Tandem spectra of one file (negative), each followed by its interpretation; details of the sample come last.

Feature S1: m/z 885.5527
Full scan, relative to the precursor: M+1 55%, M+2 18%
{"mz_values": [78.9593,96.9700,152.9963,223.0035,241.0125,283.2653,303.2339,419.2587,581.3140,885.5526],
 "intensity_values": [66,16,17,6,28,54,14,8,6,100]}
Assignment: PI 18:0_20:4, C47H83O13P, [M-H]-; phosphatidylinositol by its class-specific fragments. Chain lengths come from the fragments; sn-positions and double-bond positions are open. RT 15.2 min. CE 40.
Assigned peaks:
885.5526: precursor
419.2587: C21H40O6P-
303.2339: C20H31O2-
283.2653: C18H35O2-
241.0125: C6H10O8P-
152.9963: C3H6O5P-
96.9700: H2O4P-
78.9593: O3P-

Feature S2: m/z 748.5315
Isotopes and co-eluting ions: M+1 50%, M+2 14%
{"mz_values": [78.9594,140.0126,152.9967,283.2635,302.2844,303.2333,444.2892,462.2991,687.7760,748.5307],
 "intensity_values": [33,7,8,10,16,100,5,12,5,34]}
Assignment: Likely formula C43H76NO7P ([M-H]-, ion C43H75NO7P-). Likely class: Glycerophospholipids. RT 15.2 min. CE 40.
Assigned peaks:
748.5307: precursor
462.2991: C23H45NO6P-
444.2892: C23H43NO5P-
303.2333: C20H31O2-
152.9967: C3H6O5P-
140.0126: C2H7NO4P-
78.9594: O3P-

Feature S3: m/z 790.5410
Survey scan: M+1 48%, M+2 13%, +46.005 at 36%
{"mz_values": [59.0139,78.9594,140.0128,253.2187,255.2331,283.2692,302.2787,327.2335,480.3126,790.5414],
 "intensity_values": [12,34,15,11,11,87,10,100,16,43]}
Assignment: Likely formula C45H78NO8P ([M-H]-, ion C45H77NO8P-). RT 15.3 min. CE 40.
Assigned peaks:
790.5414: precursor
480.3126: C30H42NO4-
327.2335: C22H31O2-
255.2331: C16H31O2-
253.2187: C16H29O2-
140.0128: C2H7NO4P-
78.9594: O3P-
59.0139: C2H3O2-

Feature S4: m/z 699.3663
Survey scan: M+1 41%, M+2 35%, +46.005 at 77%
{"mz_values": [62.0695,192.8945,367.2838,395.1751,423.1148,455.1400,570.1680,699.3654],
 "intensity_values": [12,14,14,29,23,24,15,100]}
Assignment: Ion C40H46F3N6O2-; neutral C40H47F3N6O2, RDBE 19; structure open. RT 15.3 min. CE 40.
Assigned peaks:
699.3654: precursor
455.1400: C28H18F3N2O-
423.1148: C24H14FN5O2-•
395.1751: C24H22F3N2-

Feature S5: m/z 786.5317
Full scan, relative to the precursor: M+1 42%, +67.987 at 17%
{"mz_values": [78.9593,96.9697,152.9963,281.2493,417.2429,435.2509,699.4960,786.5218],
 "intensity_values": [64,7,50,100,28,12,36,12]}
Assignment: phosphatidylserine; PS 18:1_18:1; C42H78NO10P; [M-H]-. RT 15.3 min. CE 40.
Assigned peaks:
417.2429: C21H38O6P-
281.2493: C18H33O2-
152.9963: C3H6O5P-
96.9697: H2O4P-
78.9593: O3P-

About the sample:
Organism or sample type: Mus musculus
Acquired on: Thermo Q Exactive HF hybrid Orbitrap
Study design: Metabolomics of the anterior cingulate cortex of two autism mouse models (Shank3b knockout and FMR1 knockout) compared with their wild-type controls. The design has four mice per genotype plus pooled QC runs.
Preparation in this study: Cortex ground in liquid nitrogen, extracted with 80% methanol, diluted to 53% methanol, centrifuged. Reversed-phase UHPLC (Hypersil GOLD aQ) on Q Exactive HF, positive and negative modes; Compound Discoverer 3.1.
Sample: material: anterior cingulate cortex; genotype: FMR1 knockout; treatment: KO; chromatography: Reversed phase; Thermo Hypersil GOLD aQ (100 x 2.1mm,1.9um)
Data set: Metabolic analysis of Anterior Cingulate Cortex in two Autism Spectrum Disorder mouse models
